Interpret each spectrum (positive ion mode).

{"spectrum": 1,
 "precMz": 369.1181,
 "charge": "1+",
 "ions": [[73.0290, 0.054, "C3H5O2+"], [85.0285, 0.161, "C4H5O2+"], [91.0544, 1.000, "C7H7+"], [92.0571, 0.067], [95.0137, 0.045], [101.0229, 0.051, "C4H5O3+"], [103.0385, 0.048, "C4H7O3+"], [113.0232, 0.239, "C5H5O3+"], [131.0340, 0.088, "C5H7O4+"], [141.0182, 0.227, "C6H5O4+"], [159.0289, 0.066, "C6H7O5+"], [177.0540, 0.058, "C10H9O3+"], [193.0860, 0.217, "C11H13O3+"]]}
Interpretation: Ion formula C17H21O9+; adduct and structure open. Likely class: Organooxygen compounds. Confidence 0.98. Elutes at 176 s.

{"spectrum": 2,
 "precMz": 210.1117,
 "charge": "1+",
 "ions": [[91.0546, 0.542, "C7H7+ benzyl/tropylium"], [107.0469, 0.108], [118.0633, 0.078], [119.0490, 0.425, "C8H7O+ loss of C3H9NO2"], [121.0663, 0.071], [123.0227, 0.136], [123.0433, 0.093, "C7H7O2+ loss of C4H9NO"], [134.9758, 0.051], [136.0754, 1.000, "C8H10NO+ tyrosine immonium"], [147.0429, 0.066, "C9H7O2+ loss of C2H9NO"]]}
Interpretation: C11H15NO3, seen as [M+H]+; assigned to Tyrosine ethyl ester, CCOC(=O)C(N)Cc1ccc(O)cc1. Likely class: Carboxylic acids and derivatives. Confidence 0.93. Elutes at 87 s.
Candidates for C11H15NO3 [M+H]+, with the chance of each: Tyrosine ethyl ester, CCOC(=O)C(N)Cc1ccc(O)cc1, p=0.93; something else, p=0.07

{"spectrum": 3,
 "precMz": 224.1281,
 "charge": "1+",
 "ions": [[91.0542, 0.151, "C7H7+"], [103.0547, 0.247, "C8H7+"], [105.0695, 0.434, "C8H9+"], [107.0509, 0.103], [118.0636, 0.241], [120.0809, 0.191, "C8H10N+"], [128.0626, 0.148, "C10H8+•"], [130.0649, 0.143, "C9H8N+ loss of C3H10O3"], [131.0017, 0.084], [131.0729, 0.120, "C9H9N+•"], [132.0824, 0.081], [143.0819, 0.094], [149.0129, 0.182], [158.0975, 0.079], [160.1117, 1.000, "C11H14N+ loss of CH2O2 + H2O"], [161.1148, 0.133], [167.0230, 0.185], [178.1216, 0.273, "C11H16NO+ loss of CH2O2"]]}
Interpretation: Ion formula C12H18NO3+; adduct and structure open. Likely class: Carboxylic acids and derivatives. Confidence 1.00. Elutes at 49 s.

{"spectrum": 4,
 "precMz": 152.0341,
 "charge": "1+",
 "ions": [[78.0344, 0.425, "C5H4N+ loss of C2H2O3"], [128.9842, 0.055], [134.0239, 0.359, "C7H4NO2+ loss of H2O"], [135.0287, 0.101], [149.0116, 0.045], [152.0337, 1.000, "precursor"]]}
Interpretation: Ion formula C7H6NO3+; adduct and structure open. Confidence 0.99. Elutes at 66 s.

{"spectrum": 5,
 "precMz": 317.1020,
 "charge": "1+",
 "ions": [[119.0488, 0.055, "C8H7O+"], [123.0438, 0.388, "C7H7O2+"], [147.0438, 0.213, "C9H7O2+"], [153.0542, 0.051, "C8H9O3+"], [161.0598, 0.060, "C10H9O2+"], [165.0544, 1.000, "C9H9O3+"], [166.0578, 0.099], [207.0651, 0.082, "C11H11O4+"]]}
Interpretation: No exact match. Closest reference: 3`,4,4`,5,7-Pentahydroxyflavan, Oc1cc(O)c2c(c1)OC(c1ccc(O)c(O)c1)CC2O ([M+H]+ 291.0863), shifted by +26.0157 (+C2H2). Ion C17H17O6+, neutral C17H16O6. Reads as C2H2 more (two carbons and a double bond). The scaffold is a hypothesis. Elutes at 152 s.

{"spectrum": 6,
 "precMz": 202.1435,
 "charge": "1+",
 "ions": [[70.0649, 0.042, "C4H8N+"], [82.0650, 0.047, "C5H8N+"], [84.0437, 0.065, "C4H6NO+"], [86.0966, 0.050, "C5H12N+"], [87.0674, 0.056], [96.0817, 0.063], [100.0748, 0.159, "C5H10NO+"], [108.0811, 0.063, "C7H10N+ loss of C3H10O3"], [114.0907, 0.108, "C6H12NO+ loss of C4H8O2"], [126.0904, 0.151, "C7H12NO+ loss of C3H8O2"], [138.1281, 0.070, "C9H16N+ loss of CH2O2 + H2O"], [149.0122, 0.051], [154.0872, 0.183], [156.1384, 1.000, "C9H18NO+ loss of CH2O2"], [157.1396, 0.045]]}
Interpretation: Ion C10H20NO3+, likely [M+H]+ of C10H19NO3; structure open. Likely class: Carboxylic acids and derivatives. Confidence 0.93. Elutes at 37 s.
Candidates for C10H19NO3 [M+H]+, with the chance of each: CC(=O)C(C)NC(CC(C)C)C(=O)O (in silico), p=0.08; CCC(C)C(NC(C)C(C)=O)C(=O)O (in silico), p=0.07; something else, p=0.85

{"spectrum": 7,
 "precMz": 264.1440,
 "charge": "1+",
 "ions": [[86.0966, 0.106, "C5H12N+"], [87.0317, 0.130], [88.0400, 0.044, "C3H6NO2+"], [98.0961, 0.058, "C6H12N+"], [122.0596, 0.057, "C7H8NO+"], [126.0543, 0.057, "C6H8NO2+"], [128.1068, 0.118, "C7H14NO+"], [131.0571, 0.225], [142.0498, 0.056, "C6H8NO3+"], [144.0650, 0.057, "C6H10NO3+"], [182.1174, 0.217, "C10H16NO2+ loss of CH6O4"], [200.1280, 1.000, "C10H18NO3+ loss of CH2O2 + H2O"], [201.1317, 0.109], [228.1220, 0.102, "C11H18NO4+ loss of 2 H2O"], [246.1336, 0.114, "C11H20NO5+ loss of H2O"]]}
Interpretation: Ion C11H22NO6+, likely [M+H]+ of C11H21NO6; structure open. Likely class: Carboxylic acids and derivatives. Confidence 0.97. Elutes at 24 s.
Candidates for C11H21NO6 [M+H]+, with the chance of each: CC(C)CC(NCC(=O)C(O)C(O)CO)C(=O)O, p=0.19; CC(C)CC(NCC1(O)OCC(O)C1O)C(=O)O (in silico), p=0.16; something else, p=0.65

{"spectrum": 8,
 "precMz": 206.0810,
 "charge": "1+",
 "ions": [[91.0538, 0.058, "C7H7+"], [115.0543, 0.161, "C9H7+ loss of C2H5NO3"], [117.0573, 0.159, "C8H7N+•"], [118.0647, 0.653, "C8H8N+ loss of C3H4O3"], [119.0684, 0.052], [130.0649, 1.000, "C9H8N+ indolylmethyl (quinolinium)"], [131.0707, 0.151], [132.0802, 0.183, "C9H10N+ loss of C2H2O3"], [142.0640, 0.192, "C10H8N+ loss of CH2O2 + H2O"], [143.0724, 0.201, "C10H9N+•"], [144.0806, 0.117, "C10H10N+ loss of CH2O3"], [146.0593, 0.188, "C9H8NO+ loss of C2H4O2"], [160.0757, 0.088, "C10H10NO+ loss of CH2O2"], [170.0596, 0.299, "C11H8NO+ loss of 2 H2O"], [188.0702, 0.100, "C11H10NO2+ loss of H2O"]]}
Interpretation: Neutral formula C11H11NO3 ([M+H]+); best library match Indolelactic acid, SMILES O=C(O)C(O)Cc1c[nH]c2ccccc12. Compound class: Organoheterocyclic compounds > Indoles and derivatives. Elutes at 184 s.

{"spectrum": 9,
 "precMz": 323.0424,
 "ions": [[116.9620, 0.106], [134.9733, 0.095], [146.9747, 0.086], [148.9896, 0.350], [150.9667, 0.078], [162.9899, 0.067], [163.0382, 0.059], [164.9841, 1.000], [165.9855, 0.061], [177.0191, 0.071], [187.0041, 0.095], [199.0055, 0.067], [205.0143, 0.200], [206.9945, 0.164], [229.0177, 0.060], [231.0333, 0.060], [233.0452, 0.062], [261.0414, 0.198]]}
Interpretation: No confident match or formula. Elutes at 82 s.

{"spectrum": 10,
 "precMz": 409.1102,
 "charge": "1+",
 "ions": [[91.0544, 0.115, "C7H7+"], [141.0201, 0.022], [147.0434, 0.019, "C9H7O2+"], [149.0112, 0.039], [152.0379, 0.028], [171.0511, 0.017], [193.0857, 0.049, "C11H13O3+"], [204.9989, 0.021], [213.0410, 0.035], [219.0154, 0.032], [222.0439, 0.041], [229.0371, 0.023], [233.0772, 0.181, "C11H14NaO4+"], [267.0558, 0.024], [275.0918, 0.041, "C15H15O5+"], [305.1009, 0.020, "C16H17O6+"], [337.0577, 0.025], [409.1101, 1.000, "precursor"]]}
Interpretation: Ion formula C17H22NaO10+; adduct and structure open. Confidence 0.94. Elutes at 176 s.

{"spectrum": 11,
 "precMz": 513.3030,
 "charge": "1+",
 "ions": [[86.0966, 0.261, "C5H12N+"], [116.0705, 0.072, "C5H10NO2+"], [127.0501, 0.106, "C5H7N2O2+"], [144.0765, 0.062, "C5H10N3O2+"], [155.0446, 0.155, "C6H7N2O3+"], [172.0712, 1.000, "C6H10N3O3+"], [173.0737, 0.084], [229.1552, 0.065, "C11H21N2O3+"], [240.1342, 0.076, "C11H18N3O3+"], [257.1609, 0.348, "C11H21N4O3+"], [258.1630, 0.043], [285.1556, 0.629, "C12H21N4O4+"], [286.1586, 0.097], [398.2417, 0.061]]}
Interpretation: Ion C23H41N6O7+, likely [M+H]+ of C23H40N6O7; structure open. Likely class: Polypeptides. Confidence 0.99. Elutes at 191 s.

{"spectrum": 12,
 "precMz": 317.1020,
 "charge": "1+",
 "ions": [[119.0489, 0.049, "C8H7O+"], [123.0437, 0.354, "C7H7O2+"], [147.0439, 0.219, "C9H7O2+"], [153.0544, 0.064, "C8H9O3+"], [161.0593, 0.090, "C10H9O2+"], [165.0543, 1.000, "C9H9O3+"], [166.0579, 0.086], [179.0701, 0.048, "C10H11O3+"], [207.0644, 0.117, "C11H11O4+"]]}
Interpretation: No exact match. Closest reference: 3`,4,4`,5,7-Pentahydroxyflavan, Oc1cc(O)c2c(c1)OC(c1ccc(O)c(O)c1)CC2O ([M+H]+ 291.0863), shifted by +26.0157 (+C2H2). Formula C17H16O6, [M+H]+. Reads as C2H2 more (two carbons and a double bond). Treat the relationship as a lead only. Elutes at 191 s.

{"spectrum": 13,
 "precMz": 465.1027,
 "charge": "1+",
 "ions": [[191.0799, 0.057], [303.0495, 1.000, "C15H11O7+"], [304.0526, 0.173], [463.2153, 0.245]]}
Interpretation: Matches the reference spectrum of Hyperoside. Formula C21H20O12, ion [M+H]+, structure O=c1c(OC2OC(CO)C(O)C(O)C2O)c(-c2ccc(O)c(O)c2)oc2cc(O)cc(O)c12. Ambiguous: Isoquercitroside (O=c1c(OC2OC(C(O)CO)C(O)C2O)c(-c2ccc(O)c(O)c2)oc2cc(O)cc(O)c12) fits too. Compound class: Phenylpropanoids and polyketides > Flavonoids. Elutes at 197 s.

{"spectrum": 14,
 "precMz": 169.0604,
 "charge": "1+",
 "ions": [[78.0346, 0.128, "C5H4N+ loss of C2H5NO3"], [134.0233, 0.255, "C7H4NO2+ loss of H2O + NH3"], [152.0338, 1.000, "C7H6NO3+ loss of NH3"], [153.0374, 0.099]]}
Interpretation: Ion formula C7H9N2O3+; adduct and structure open. Confidence 0.99. Elutes at 68 s.
Candidates for C7H8N2O3 [M+H]+, with the chance of each: 3-hydrazinyl-4-hydroxybenzoic acid, NNc1cc(C(=O)O)ccc1O, p=0.16; 5-hydrazinyl-2-hydroxybenzoic acid, NNc1ccc(O)c(C(=O)O)c1, p=0.05; NNc1c(O)cccc1C(=O)O (in silico), p=0.04; 3-hydrazinyl-2-hydroxybenzoic acid, NNc1cccc(C(=O)O)c1O, p=0.04; something else, p=0.71

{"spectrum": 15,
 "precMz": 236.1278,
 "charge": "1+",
 "ions": [[79.0557, 0.040], [91.0540, 0.109, "C7H7+"], [103.0543, 0.138, "C8H7+"], [107.0488, 0.046, "C7H7O+"], [118.0646, 0.150, "C8H8N+"], [119.0726, 1.000, "C8H9N+•"], [120.0782, 0.200], [131.0852, 0.056, "C10H11+"], [156.0823, 0.043], [157.0876, 0.088], [164.9830, 0.083], [172.1116, 0.221, "C12H14N+ loss of CH2O2 + H2O"], [190.1226, 0.661, "C12H16NO+ loss of CH2O2"], [191.1254, 0.076]]}
Interpretation: Ion C13H18NO3+, likely [M+H]+ of C13H17NO3; structure open. Likely class: Carboxylic acids and derivatives. Confidence 0.94. Elutes at 64 s.
Candidates for C13H17NO3 [M+H]+, with the chance of each: CC(=O)C(C)NC(Cc1ccccc1)C(=O)O (in silico), p=0.19; something else, p=0.81

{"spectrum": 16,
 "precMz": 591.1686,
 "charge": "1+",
 "ions": [[145.0257, 0.040, "C7H6NaO2+"], [185.0419, 0.296, "C6H10NaO5+"], [307.0791, 1.000, "C13H16NaO7+"], [308.0821, 0.136], [341.0553, 0.078]]}
Interpretation: Ion formula C26H32NaO14+; adduct and structure open. Confidence 0.96. Elutes at 131 s.

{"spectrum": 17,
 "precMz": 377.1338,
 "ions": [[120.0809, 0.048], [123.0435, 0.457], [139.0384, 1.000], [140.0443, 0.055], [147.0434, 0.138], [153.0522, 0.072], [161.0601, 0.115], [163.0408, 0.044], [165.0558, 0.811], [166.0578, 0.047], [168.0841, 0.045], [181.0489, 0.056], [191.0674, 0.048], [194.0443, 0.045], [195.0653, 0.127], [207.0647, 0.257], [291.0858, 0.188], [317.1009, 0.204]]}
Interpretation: No confident match or formula. Elutes at 182 s.

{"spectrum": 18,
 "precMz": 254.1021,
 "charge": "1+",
 "ions": [[74.0237, 0.043, "C2H4NO2+"], [91.0555, 0.236], [117.0695, 0.193, "C9H9+"], [128.0623, 0.158, "C10H8+•"], [129.0697, 1.000, "C10H9+"], [135.0228, 0.043], [135.0806, 0.262, "C9H11O+"], [144.0809, 0.629, "C10H10N+"], [145.0645, 0.211, "C10H9O+"], [146.0963, 0.179, "C10H12N+"], [154.0644, 0.162, "C11H8N+"], [155.0592, 0.108], [162.0905, 0.059, "C10H12NO+ loss of C2H4O4"], [172.0754, 0.747, "C11H10NO+ loss of CH6O4"], [173.0589, 0.078, "C11H9O2+ loss of CH7NO3"], [188.0373, 0.048], [190.0860, 0.442, "C11H12NO2+ loss of CH2O2 + H2O"], [208.0963, 0.069, "C11H14NO3+ loss of CH2O2"]]}
Interpretation: Ion C12H16NO5+, likely [M+H]+ of C12H15NO5; structure open. Confidence 0.99. Elutes at 65 s.
Candidates for C12H15NO5 [M+H]+, with the chance of each: 4-amino-2-benzyl-2-hydroxypentanedioic acid, NC(CC(O)(Cc1ccccc1)C(=O)O)C(=O)O, p=0.30; NC(C(=O)O)C(O)C(Cc1ccccc1)C(=O)O (in silico), p=0.04; 3-amino-2-hydroxy-2-(2-phenylethyl)butanedioic acid, NC(C(=O)O)C(O)(CCc1ccccc1)C(=O)O, p=0.04; something else, p=0.62

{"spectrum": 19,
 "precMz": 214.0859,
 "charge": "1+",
 "ions": [[128.0505, 0.044], [130.0657, 0.053, "C9H8N+ loss of C4H4O2"], [144.0810, 0.043, "C10H10N+ loss of C3H2O2"], [154.0645, 0.441, "C11H8N+ loss of C2H4O2"], [155.0701, 0.091], [167.0733, 0.342, "C12H9N+•"], [168.0480, 0.054], [168.0810, 1.000, "C12H10N+ loss of CH2O2"], [169.0859, 0.259], [196.0737, 0.052]]}
Interpretation: Ion C13H12NO2+, likely [M+H]+ of C13H11NO2; structure open. Confidence 0.94. Elutes at 115 s.
Candidates for C13H11NO2 [M+H]+, with the chance of each: 5-(1H-indol-3-yl)penta-2,4-dienoic acid, O=C(O)C=CC=Cc1c[nH]c2ccccc12, p=0.07; 2-(3H-pyrrolo[1,2-a]indol-3-yl)acetic acid, O=C(O)CC1C=Cn2c1cc1ccccc12, p=0.05; something else, p=0.88

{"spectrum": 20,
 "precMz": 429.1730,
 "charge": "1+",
 "ions": [[173.1271, 0.022], [203.0526, 0.163, "C6H12NaO6+"], [204.0547, 0.021], [205.1171, 0.025], [249.1106, 0.037], [267.1202, 0.526, "C12H20NaO5+"], [268.1234, 0.035], [429.1729, 1.000, "precursor"]]}
Interpretation: Ion C18H30NaO10+, likely [M+Na]+ of C18H30O10; structure open. Confidence 0.97. Elutes at 201 s.
Candidates for C18H30O10 [M+Na]+, with the chance of each: CC(CC=CCC(C)C(CC(=O)O)OC1OC(CO)C(O)C(O)C1O)C(=O)O, p=0.10; something else, p=0.90

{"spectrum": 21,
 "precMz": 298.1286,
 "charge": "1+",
 "ions": [[87.0316, 0.123], [91.0542, 0.097, "C7H7+"], [103.0554, 0.212], [105.0704, 0.144, "C8H9+"], [120.0804, 0.477, "C8H10N+"], [130.0637, 0.182], [131.0560, 0.309], [132.0799, 0.398, "C9H10N+"], [134.0957, 0.093, "C9H12N+"], [144.0800, 0.220, "C10H10N+"], [156.0807, 0.149, "C11H10N+"], [162.0922, 0.182], [198.0932, 0.097], [216.1020, 0.196, "C13H14NO2+ loss of CH6O4"], [234.1120, 1.000, "C13H16NO3+ loss of CH2O2 + H2O"], [235.1137, 0.170], [262.1081, 0.215, "C14H16NO4+ loss of 2 H2O"], [280.1175, 0.197, "C14H18NO5+ loss of H2O"]]}
Interpretation: Ion C14H20NO6+, likely [M+H]+ of C14H19NO6; structure open. Likely class: Carboxylic acids and derivatives. Confidence 0.98. Elutes at 33 s.
Candidates for C14H19NO6 [M+H]+, with the chance of each: O=C(O)C(Cc1ccccc1)NCC1(O)OCC(O)C1O, p=0.28; O=CC(NC(Cc1ccccc1)C(=O)O)C(O)C(O)CO (in silico), p=0.05; O=C(O)C(Cc1ccccc1)N=CC(O)C(O)C(O)CO (in silico), p=0.03; something else, p=0.64

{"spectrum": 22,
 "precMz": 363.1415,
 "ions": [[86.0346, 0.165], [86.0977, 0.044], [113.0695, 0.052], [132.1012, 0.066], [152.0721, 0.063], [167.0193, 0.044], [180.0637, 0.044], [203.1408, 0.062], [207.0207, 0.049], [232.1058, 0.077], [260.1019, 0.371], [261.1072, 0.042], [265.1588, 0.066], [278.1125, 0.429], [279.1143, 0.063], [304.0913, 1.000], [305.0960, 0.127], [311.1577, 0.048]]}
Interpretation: Not annotated. Elutes at 40 s.

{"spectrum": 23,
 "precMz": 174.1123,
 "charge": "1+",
 "ions": [[70.0670, 0.277], [82.0665, 0.441], [84.0439, 0.632, "C4H6NO+ loss of C4H10O2"], [84.0808, 0.409, "C5H10N+ loss of C3H6O3"], [85.0277, 0.157, "C4H5O2+ loss of C4H11NO"], [86.0596, 0.680, "C4H8NO+ loss of C4H8O2"], [87.0438, 0.609, "C4H7O2+ loss of C4H9NO"], [100.0764, 0.252, "C5H10NO+ loss of C3H6O2"], [110.0968, 0.505, "C7H12N+ loss of CH2O2 + H2O"], [111.0673, 0.184], [112.0756, 0.878, "C6H10NO+ loss of C2H6O2"], [114.0551, 0.167, "C5H8NO2+ loss of C3H8O"], [126.0906, 1.000, "C7H12NO+ loss of CH4O2"], [127.0935, 0.165], [128.0700, 0.166, "C6H10NO2+ loss of C2H6O"], [130.0844, 0.200], [138.0905, 0.495, "C8H12NO+ loss of 2 H2O"], [156.1009, 0.273, "C8H14NO2+ loss of H2O"]]}
Interpretation: Ion C8H16NO3+, likely [M+H]+ of C8H15NO3; structure open. Confidence 0.88. Elutes at 19 s.

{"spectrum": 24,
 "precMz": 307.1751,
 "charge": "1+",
 "ions": [[67.0551, 0.110, "C5H7+"], [81.0709, 0.054], [83.0859, 0.069, "C6H11+"], [85.0277, 0.173, "C4H5O2+"], [109.1010, 1.000, "C8H13+"], [110.1053, 0.095], [127.0391, 0.077, "C6H7O3+"], [127.1110, 0.188, "C8H15O+"], [145.0506, 0.059]]}
Interpretation: Ion formula C14H27O7+; adduct and structure open. Confidence 1.00. Elutes at 173 s.

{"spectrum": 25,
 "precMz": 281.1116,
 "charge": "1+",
 "ions": [[88.0398, 0.080, "C3H6NO2+"], [91.0535, 0.052, "C7H7+"], [103.0552, 0.172], [111.0930, 0.049], [120.0806, 1.000, "C8H10N+"], [121.0846, 0.064], [130.0653, 0.068, "C9H8N+"], [131.0483, 0.067, "C9H7O+"], [136.0603, 0.368], [137.0601, 0.063], [149.0132, 0.093], [162.0410, 0.121], [164.9851, 0.115], [166.0860, 0.221, "C9H12NO2+"], [175.0864, 0.188, "C10H11N2O+"], [176.0938, 0.064], [182.0616, 0.052], [200.0713, 0.127]]}
Interpretation: Level 3: C13H16N2O5 | [M+H]+ | Asp-Phe or isomer | NC(CC(=O)O)C(O)=NC(Cc1ccccc1)C(=O)O. (Carboxylic acids and derivatives). Elutes at 61 s.

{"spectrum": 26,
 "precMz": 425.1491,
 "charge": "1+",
 "ions": [[85.0285, 0.083, "C4H5O2+"], [92.0498, 0.066, "C6H6N+"], [108.0441, 0.213, "C6H6NO+"], [121.0522, 0.081, "C7H7NO+•"], [122.0624, 0.079, "C4H12NOS+"], [124.0866, 0.444, "C6H10N3+"], [129.0545, 0.182, "C6H9O3+"], [147.0663, 0.130, "C7H7N4+"], [149.0107, 0.113], [156.0114, 0.416, "C6H6NO2S+"], [167.0246, 0.084], [186.0325, 0.115], [204.0431, 0.676], [238.1065, 0.394, "C12H16NO4+"], [239.1131, 0.070, "C10H15N4O3+"], [279.0909, 0.071, "C12H15N4O2S+"], [302.0686, 0.248, "C12H16NO6S+"], [425.1480, 1.000, "precursor"]]}
Interpretation: Ion C18H25N4O6S+, likely [M+H]+ of C18H24N4O6S; structure open. Likely class: Benzene and substituted derivatives. Confidence 0.93. Elutes at 154 s.
Candidates for C18H24N4O6S [M+H]+, with the chance of each: Cc1cc(C)nc(NS(=O)(=O)c2ccc(NC3OC(C)C(O)C(O)C3O)cc2)n1 (in silico), p=0.22; something else, p=0.78

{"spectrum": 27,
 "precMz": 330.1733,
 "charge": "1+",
 "ions": [[93.0699, 0.089, "C7H9+"], [107.0855, 0.145, "C8H11+"], [121.1013, 0.450, "C9H13+"], [125.0967, 0.251, "C8H13O+"], [131.0862, 0.085, "C10H11+"], [133.1011, 0.097, "C10H13+"], [135.0790, 0.214], [147.1171, 0.118, "C11H15+"], [149.0964, 0.182, "C10H13O+"], [149.1327, 0.116, "C11H17+"], [153.0906, 0.102, "C9H13O2+"], [167.1066, 0.521, "C10H15O2+"], [173.1321, 0.482, "C13H17+"], [191.1429, 1.000, "C13H19O+"], [192.1478, 0.121], [197.0992, 0.085, "C11H17OS+"], [209.1530, 0.285, "C13H21O2+"], [241.1259, 0.784, "C13H21O2S+ loss of C3H7NO2"]]}
Interpretation: Ion formula C16H28NO4S+; adduct and structure open. Confidence 1.00. Elutes at 168 s.

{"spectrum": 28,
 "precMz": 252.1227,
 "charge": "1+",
 "ions": [[91.0543, 0.063, "C7H7+"], [95.0490, 0.143, "C6H7O+"], [107.0491, 0.082, "C7H7O+"], [119.0485, 0.185, "C8H7O+"], [120.0804, 0.154, "C8H10N+"], [123.0440, 0.424, "C7H7O2+"], [134.0598, 0.106, "C8H8NO+"], [135.0674, 1.000, "C8H9NO+•"], [136.0707, 0.117], [137.0469, 0.078], [138.0546, 0.075, "C7H8NO2+"], [147.0438, 0.123, "C9H7O2+"], [149.1065, 0.051], [165.0542, 0.087, "C9H9O3+ loss of C4H9NO"], [169.0962, 0.071], [188.1055, 0.091], [206.1171, 0.239, "C12H16NO2+ loss of CH2O2"], [235.1058, 0.048]]}
Interpretation: Ion C13H18NO4+, likely [M+H]+ of C13H17NO4; structure open. Likely class: Carboxylic acids and derivatives. Confidence 0.96. Elutes at 26 s.
Candidates for C13H17NO4 [M+H]+, with the chance of each: CC(=O)C(C)NC(Cc1ccc(O)cc1)C(=O)O (in silico), p=0.15; O=C(O)C(Cc1ccc(O)cc1)NCC=CCO (in silico), p=0.03; something else, p=0.82

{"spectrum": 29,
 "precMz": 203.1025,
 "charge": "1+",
 "ions": [[70.0656, 0.048, "C4H8N+"], [71.0500, 0.050], [84.0442, 0.043, "C4H6NO+"], [85.0297, 0.053], [94.0651, 0.073, "C6H8N+"], [98.0600, 1.000, "C5H8NO+"], [98.9805, 0.048], [99.0630, 0.047], [100.0389, 0.070, "C4H6NO2+"], [100.0759, 0.041, "C5H10NO+"], [102.0543, 0.123, "C4H8NO2+"], [114.0914, 0.053, "C6H12NO+ loss of C2H3NO3"], [116.0684, 0.048], [126.0554, 0.065, "C6H8NO2+ loss of C2H7NO2"], [140.0707, 0.248, "C7H10NO2+ loss of CH5NO2"], [144.0653, 0.785, "C6H10NO3+ loss of C2H5NO"], [145.0694, 0.045], [158.0810, 0.077, "C7H12NO3+ loss of CH3NO"]]}
Interpretation: Ion formula C8H15N2O4+; adduct and structure open. Likely class: Carboxylic acids and derivatives. Confidence 1.00. Elutes at 19 s.

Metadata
Source given for the study: food metagenome
Instrument: maXis
Material: food and beverage
Extract: ethanol
Method: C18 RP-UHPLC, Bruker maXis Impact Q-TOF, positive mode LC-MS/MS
Data set: Global Foodomics dataset 3500
MassIVE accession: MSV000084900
